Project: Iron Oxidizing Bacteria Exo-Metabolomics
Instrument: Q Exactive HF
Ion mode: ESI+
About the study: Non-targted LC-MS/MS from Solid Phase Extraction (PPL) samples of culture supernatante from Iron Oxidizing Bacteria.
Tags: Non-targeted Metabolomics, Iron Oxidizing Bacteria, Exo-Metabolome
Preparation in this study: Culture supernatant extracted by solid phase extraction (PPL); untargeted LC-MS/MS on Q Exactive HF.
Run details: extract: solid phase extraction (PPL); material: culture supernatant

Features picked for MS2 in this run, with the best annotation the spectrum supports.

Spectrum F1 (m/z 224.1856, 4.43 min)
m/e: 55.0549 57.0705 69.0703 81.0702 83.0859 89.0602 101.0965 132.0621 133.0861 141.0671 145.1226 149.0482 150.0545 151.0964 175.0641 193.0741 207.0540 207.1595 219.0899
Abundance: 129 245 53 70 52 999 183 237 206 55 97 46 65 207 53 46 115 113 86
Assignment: [M+NH4]+ of C10H22O4: Triethylene glycol monobutyl ether, CCCCOCCOCCOCCO, or an isomer much like it. Estimated probability 0.90.
Chance of each structure for C10H22O4 [M+NH4]+: Triethylene glycol monobutyl ether, CCCCOCCOCCOCCO: 41%; none of these: 59%
Peak formulas, by exact mass: 207.1595 C10H23O4+; 151.0964 C6H15O4+; 145.1226 C8H17O2+; 101.0965 C6H13O+; 89.0602 C4H9O2+; 83.0859 C6H11+; 81.0702 C6H9+; 69.0703 C5H9+; 57.0705 C4H9+; 55.0549 C4H7+

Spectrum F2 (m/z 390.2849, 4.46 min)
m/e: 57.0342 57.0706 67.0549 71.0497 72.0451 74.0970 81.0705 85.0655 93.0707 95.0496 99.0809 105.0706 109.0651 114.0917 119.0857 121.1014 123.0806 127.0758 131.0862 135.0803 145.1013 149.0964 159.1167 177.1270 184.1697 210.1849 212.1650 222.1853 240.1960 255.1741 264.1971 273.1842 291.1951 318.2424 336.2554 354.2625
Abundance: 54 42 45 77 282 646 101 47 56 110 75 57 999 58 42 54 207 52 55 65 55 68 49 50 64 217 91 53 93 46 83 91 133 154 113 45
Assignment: Likely formula C20H39NO6 ([M+H]+, ion C20H40NO6+). Estimated probability 0.95.
Peak formulas, by exact mass: 240.1960 C14H26NO2+; 212.1650 C12H22NO2+; 210.1849 C13H24NO+; 184.1697 C11H22NO+; 177.1270 C12H17O+; 159.1167 C12H15+; 149.0964 C10H13O+; 145.1013 C11H13+; 135.0803 C9H11O+; 131.0862 C10H11+; 127.0758 C7H11O2+; 123.0806 C8H11O+; 121.1014 C9H13+; 119.0857 C9H11+; 114.0917 C6H12NO+; 109.0651 C7H9O+; 105.0706 C8H9+; 99.0809 C6H11O+; 95.0496 C6H7O+; 93.0707 C7H9+; 85.0655 C5H9O+; 81.0705 C6H9+; 74.0970 C4H12N+; 72.0451 C3H6NO+; 71.0497 C4H7O+; 67.0549 C5H7+; 57.0706 C4H9+; 57.0342 C3H5O+

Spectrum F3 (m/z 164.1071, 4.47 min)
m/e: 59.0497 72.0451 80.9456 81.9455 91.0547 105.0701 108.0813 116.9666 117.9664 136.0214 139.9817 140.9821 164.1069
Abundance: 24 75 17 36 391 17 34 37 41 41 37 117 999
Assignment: Likely formula C10H13NO ([M+H]+, ion C10H14NO+). Estimated probability 0.94.
Peak formulas, by exact mass: 164.1069 C10H14NO+ (precursor); 108.0813 C7H10N+; 105.0701 C8H9+; 91.0547 C7H7+; 72.0451 C3H6NO+; 59.0497 C3H7O+

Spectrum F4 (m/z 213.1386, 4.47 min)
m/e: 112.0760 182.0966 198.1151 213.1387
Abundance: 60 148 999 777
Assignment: Likely formula C14H16N2 ([M+H]+, ion C14H17N2+). Estimated probability 0.96.
Peak formulas, by exact mass: 213.1387 C14H17N2+ (precursor); 198.1151 C13H14N2+•; 182.0966 C13H12N+

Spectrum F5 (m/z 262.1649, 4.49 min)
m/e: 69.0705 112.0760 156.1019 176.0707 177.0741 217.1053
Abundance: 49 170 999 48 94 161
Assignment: Likely formula C12H23NO5 ([M+H]+, ion C12H24NO5+). Estimated probability 0.96.
Chance of each structure for C12H23NO5 [M+H]+: O=C(OCCOCCOCCO)N1CCCCC1 (in silico): 19%; none of these: 81%
Peak formulas, by exact mass: 156.1019 C8H14NO2+; 112.0760 C6H10NO+; 69.0705 C5H9+

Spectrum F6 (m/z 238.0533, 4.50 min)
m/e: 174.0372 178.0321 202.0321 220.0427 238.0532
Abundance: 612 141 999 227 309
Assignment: Likely formula C11H11NO3S ([M+H]+, ion C11H12NO3S+). Estimated probability 0.87.
Chance of each structure for C11H11NO3S [M+H]+: O=C(O)CC(O)Cc1nc2ccccc2s1 (in silico): 17%; none of these: 83%
Peak formulas, by exact mass: 238.0532 C11H12NO3S+ (precursor); 220.0427 C11H10NO2S+; 202.0321 C11H8NOS+; 178.0321 C9H8NOS+; 174.0372 C10H8NS+

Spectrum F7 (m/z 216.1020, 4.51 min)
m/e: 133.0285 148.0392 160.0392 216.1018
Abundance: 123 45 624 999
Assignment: The ion is C13H14NO2+. Estimated probability 0.99.
Chance of each structure: 2-pent-4-enylisoindole-1,3-dione, C=CCCCN1C(=O)c2ccccc2C1=O as [M+H]+: 14%; 2-(piperidine-1-carbonyl)benzoic acid, O=C(O)c1ccccc1C(=O)N1CCCCC1 as [M+H-H2O]+: 12%; 2-(3-methylbut-2-enyl)isoindole-1,3-dione, CC(C)=CCN1C(=O)c2ccccc2C1=O as [M+H]+: 3%; none of these: 71%
Peak formulas, by exact mass: 216.1018 C13H14NO2+ (precursor); 160.0392 C9H6NO2+; 148.0392 C8H6NO2+; 133.0285 C8H5O2+

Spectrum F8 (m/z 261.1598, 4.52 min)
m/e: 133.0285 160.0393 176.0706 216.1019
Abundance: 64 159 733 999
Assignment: Likely formula C15H20N2O2 ([M+H]+, ion C15H21N2O2+). Estimated probability 0.98.
Chance of each structure for C15H20N2O2 [M+H]+: CN(C)C(=O)c1ccccc1C(=O)N1CCCCC1 (in silico): 22%; none of these: 78%
Peak formulas, by exact mass: 216.1019 C13H14NO2+; 176.0706 C10H10NO2+; 160.0393 C9H6NO2+; 133.0285 C8H5O2+

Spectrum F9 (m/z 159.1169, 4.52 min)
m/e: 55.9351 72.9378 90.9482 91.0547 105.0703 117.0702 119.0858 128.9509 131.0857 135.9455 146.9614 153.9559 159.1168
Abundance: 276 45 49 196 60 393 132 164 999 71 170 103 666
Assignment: The ion is C12H15+. Estimated probability 1.00.
Chance of each structure for C12H16O [M+H-H2O]+: 4,6-dimethyl-1,2,3,4-tetrahydronaphthalen-1-ol, Cc1ccc2c(c1)C(C)CCC2O: 9%; 1,6-dimethyl-3,4-dihydro-2H-naphthalen-1-ol, Cc1ccc2c(c1)CCCC2(C)O: 9%; 4,5-dimethyl-1,2,3,4-tetrahydronaphthalen-1-ol, Cc1cccc2c1C(C)CCC2O: 5%; 2,2,5-trimethyl-1,3-dihydroinden-1-ol, Cc1ccc2c(c1)CC(C)(C)C2O: 3%; none of these: 74%
Peak formulas, by exact mass: 159.1168 C12H15+ (precursor); 131.0857 C10H11+; 119.0858 C9H11+; 117.0702 C9H9+; 105.0703 C8H9+; 91.0547 C7H7+

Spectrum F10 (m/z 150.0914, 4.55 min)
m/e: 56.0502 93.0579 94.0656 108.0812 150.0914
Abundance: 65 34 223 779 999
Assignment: The ion is C9H12NO+. Estimated probability 1.00.
Peak formulas, by exact mass: 150.0914 C9H12NO+ (precursor); 108.0812 C7H10N+; 94.0656 C6H8N+; 56.0502 C3H6N+

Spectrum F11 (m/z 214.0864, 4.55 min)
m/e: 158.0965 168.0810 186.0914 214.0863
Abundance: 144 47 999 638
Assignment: The ion is C13H12NO2+. Estimated probability 1.00.
Peak formulas, by exact mass: 214.0863 C13H12NO2+ (precursor); 186.0914 C12H12NO+; 168.0810 C12H10N+; 158.0965 C11H12N+

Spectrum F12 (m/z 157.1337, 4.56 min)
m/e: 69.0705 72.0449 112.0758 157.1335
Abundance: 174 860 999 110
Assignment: Likely formula C8H16N2O ([M+H]+, ion C8H17N2O+). Estimated probability 0.96.
Chance of each structure for C8H16N2O [M+H]+: N,N-dimethylpiperidine-1-carboxamide, CN(C)C(=O)N1CCCCC1: 43%; none of these: 57%
Peak formulas, by exact mass: 157.1335 C8H17N2O+ (precursor); 112.0758 C6H10NO+; 72.0449 C3H6NO+; 69.0705 C5H9+

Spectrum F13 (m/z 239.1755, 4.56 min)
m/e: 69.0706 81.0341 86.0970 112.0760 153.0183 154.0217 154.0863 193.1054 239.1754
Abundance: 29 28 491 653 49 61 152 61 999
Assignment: Likely formula C13H22N2O2 ([M+H]+, ion C13H23N2O2+). Estimated probability 0.96.
Chance of each structure for C13H22N2O2 [M+H]+: 1,3-di(piperidin-1-yl)propane-1,3-dione, O=C(CC(=O)N1CCCCC1)N1CCCCC1: 51%; none of these: 49%
Peak formulas, by exact mass: 239.1754 C13H23N2O2+ (precursor); 154.0863 C8H12NO2+; 112.0760 C6H10NO+; 86.0970 C5H12N+; 81.0341 C5H5O+; 69.0706 C5H9+

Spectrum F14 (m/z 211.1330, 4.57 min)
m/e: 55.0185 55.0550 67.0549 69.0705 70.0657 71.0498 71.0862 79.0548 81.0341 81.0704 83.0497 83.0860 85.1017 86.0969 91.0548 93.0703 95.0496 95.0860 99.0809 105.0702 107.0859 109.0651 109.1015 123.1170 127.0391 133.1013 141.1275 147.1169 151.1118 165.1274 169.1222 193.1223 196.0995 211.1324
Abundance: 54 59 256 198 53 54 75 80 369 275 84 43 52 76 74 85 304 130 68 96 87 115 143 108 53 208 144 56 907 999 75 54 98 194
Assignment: The ion is C12H19O3+. Estimated probability 1.00.
Peak formulas, by exact mass: 211.1324 C12H19O3+ (precursor); 193.1223 C12H17O2+; 169.1222 C10H17O2+; 165.1274 C11H17O+; 151.1118 C10H15O+; 147.1169 C11H15+; 141.1275 C9H17O+; 133.1013 C10H13+; 127.0391 C6H7O3+; 123.1170 C9H15+; 109.1015 C8H13+; 109.0651 C7H9O+; 107.0859 C8H11+; 105.0702 C8H9+; 99.0809 C6H11O+; 95.0860 C7H11+; 95.0496 C6H7O+; 93.0703 C7H9+; 91.0548 C7H7+; 85.1017 C6H13+; 83.0860 C6H11+; 83.0497 C5H7O+; 81.0704 C6H9+; 81.0341 C5H5O+; 79.0548 C6H7+; 71.0862 C5H11+; 71.0498 C4H7O+; 69.0705 C5H9+; 67.0549 C5H7+; 55.0550 C4H7+; 55.0185 C3H3O+

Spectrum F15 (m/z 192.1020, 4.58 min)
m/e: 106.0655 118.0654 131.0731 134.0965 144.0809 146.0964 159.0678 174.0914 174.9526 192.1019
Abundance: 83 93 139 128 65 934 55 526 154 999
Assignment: The ion is C11H14NO2+. Estimated probability 1.00.
Peak formulas, by exact mass: 192.1019 C11H14NO2+ (precursor); 174.0914 C11H12NO+; 146.0964 C10H12N+; 144.0809 C10H10N+; 134.0965 C9H12N+; 131.0731 C9H9N+•; 118.0654 C8H8N+; 106.0655 C7H8N+

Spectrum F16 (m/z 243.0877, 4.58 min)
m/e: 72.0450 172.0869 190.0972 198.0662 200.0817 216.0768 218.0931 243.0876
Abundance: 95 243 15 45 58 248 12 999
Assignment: [M+H]+ of lumichrome (C12H10N4O2); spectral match. Cc1cc2nc3nc(O)nc(O)c3nc2cc1C.
Peak formulas, by exact mass: 243.0876 C12H11N4O2+ (precursor); 216.0768 C11H10N3O2+; 200.0817 C11H10N3O+; 198.0662 C11H8N3O+; 172.0869 C10H10N3+

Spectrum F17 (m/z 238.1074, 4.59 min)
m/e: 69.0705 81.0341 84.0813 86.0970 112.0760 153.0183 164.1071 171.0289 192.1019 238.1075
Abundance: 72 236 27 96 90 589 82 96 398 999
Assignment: Likely formula C12H15NO4 ([M+H]+, ion C12H16NO4+). Estimated probability 0.85.
Chance of each structure for C12H15NO4 [M+H]+: 2-[5-(piperidine-1-carbonyl)furan-2-yl]acetic acid, O=C(O)Cc1ccc(C(=O)N2CCCCC2)o1: 24%; none of these: 76%
Peak formulas, by exact mass: 238.1075 C12H16NO4+ (precursor); 192.1019 C11H14NO2+; 164.1071 C10H14NO+; 153.0183 C7H5O4+; 112.0760 C6H10NO+; 86.0970 C5H12N+; 84.0813 C5H10N+; 81.0341 C5H5O+; 69.0705 C5H9+

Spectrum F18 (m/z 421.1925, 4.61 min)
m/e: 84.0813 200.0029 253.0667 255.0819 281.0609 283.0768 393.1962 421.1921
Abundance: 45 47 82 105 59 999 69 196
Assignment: No confident match or formula.
